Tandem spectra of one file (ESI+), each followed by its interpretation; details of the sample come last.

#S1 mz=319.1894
319.1880:999[C19H27O4+ precursor] 301.1782:360[C19H25O3+ loss of H2O] 157.0491:312[C7H9O4+ loss of C12H18] 283.1684:207[C19H23O2+ loss of 2 H2O] 119.0850:200[C9H11+] 121.1009:188 145.1008:186 107.0853:183[C8H11+] 95.0851:176[C7H11+] 171.1164:160[C13H15+ loss of C6H12O4] 109.1007:160[C8H13+] 133.1008:156 273.1842:154[C18H25O2+ loss of CH2O2] 159.1165:148[C12H15+ loss of C7H12O4] 149.0957:147[C10H13O+ loss of C9H14O3] 255.1738:144[C18H23O+ loss of CH2O2 + H2O] 105.0698:141[C8H9+] 301.2145:139 135.0801:138[C9H11O+ loss of C10H16O3] 109.0646:136[C7H9O+] 93.0697:136[C7H9+] 81.0696:134[C6H9+] 157.1008:128[C12H13+ loss of C7H14O4] 95.0487:127[C6H7O+] 213.1268:124[C15H17O+ loss of C4H10O3] 173.1321:122[C13H17+ loss of C6H10O4] 131.0849:121[C10H11+ loss of C9H16O4] 161.0957:120[C11H13O+ loss of C8H14O3]
Annotation: Ion formula C19H27O4+; adduct and structure open. Confidence 1.00. RT 8.8 min.

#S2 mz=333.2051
333.2039:999[C20H29O4+ precursor] 315.1946:395[C20H27O3+ loss of H2O] 145.1010:231 107.0853:222[C8H11+] 119.0851:195[C9H11+] 297.1836:195[C20H25O2+ loss of 2 H2O] 315.1572:189 159.1167:167[C12H15+ loss of C8H14O4] 109.0645:167[C7H9O+] 157.1007:165[C12H13+ loss of C8H16O4] 287.1997:164[C19H27O2+ loss of CH2O2] 95.0852:156[C7H11+] 93.0696:152[C7H9+] 105.0696:151[C8H9+] 109.1007:146[C8H13+] 81.0699:145[C6H9+] 171.1158:140[C13H15+ loss of C7H14O4] 133.1006:137 135.0803:135[C9H11O+ loss of C11H18O3] 187.1115:135[C13H15O+ loss of C7H14O3] 121.1005:130 301.1784:127[C19H25O3+ loss of CH4O] 173.1318:125[C13H17+ loss of C7H12O4] 163.1110:120[C11H15O+ loss of C9H14O3] 301.1415:120 273.1491:119 269.1892:116[C19H25O+ loss of CH2O2 + H2O] 123.0799:116[C8H11O+]
Annotation: Likely formula C20H28O4 ([M+H]+, ion C20H29O4+). Confidence 0.87. RT 8.8 min.

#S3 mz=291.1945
273.1840:999[C18H25O2+ loss of H2O] 291.1942:977[C18H27O3+ precursor] 215.1426:550[C15H19O+ loss of C3H8O2] 97.0646:501[C6H9O+ loss of C12H18O2] 171.1376:417[C10H19O2+ loss of C8H8O] 273.1481:295 189.1269:236[C13H17O+ loss of C5H10O2] 173.1323:231[C13H17+ loss of C5H10O3] 171.1164:230[C13H15+ loss of C5H12O3] 133.1007:222 175.1112:207[C12H15O+ loss of C6H12O2] 255.1736:207[C18H23O+ loss of 2 H2O] 233.1528:206[C15H21O2+ loss of C3H6O] 135.0798:205[C9H11O+ loss of C9H16O2] 157.1008:204[C12H13+ loss of C6H14O3] 177.0907:198[C11H13O2+ loss of C7H14O] 119.0853:191[C9H11+ loss of C9H16O3] 159.1168:188[C12H15+ loss of C6H12O3] 145.1008:187 95.0853:187[C7H11+ loss of C11H16O3] 107.0852:186[C8H11+ loss of C10H16O3] 109.0645:184[C7H9O+ loss of C11H18O2] 105.0696:180[C8H9+ loss of C10H18O3] 231.1375:174[C15H19O2+ loss of C3H8O] 121.1009:173 231.1735:167[C16H23O+ loss of C2H4O2] 245.1525:165[C16H21O2+ loss of C2H6O] 109.1010:162[C8H13+ loss of C10H14O3]
Annotation: Ion formula C18H27O3+; adduct and structure open. Confidence 1.00. RT 8.8 min.
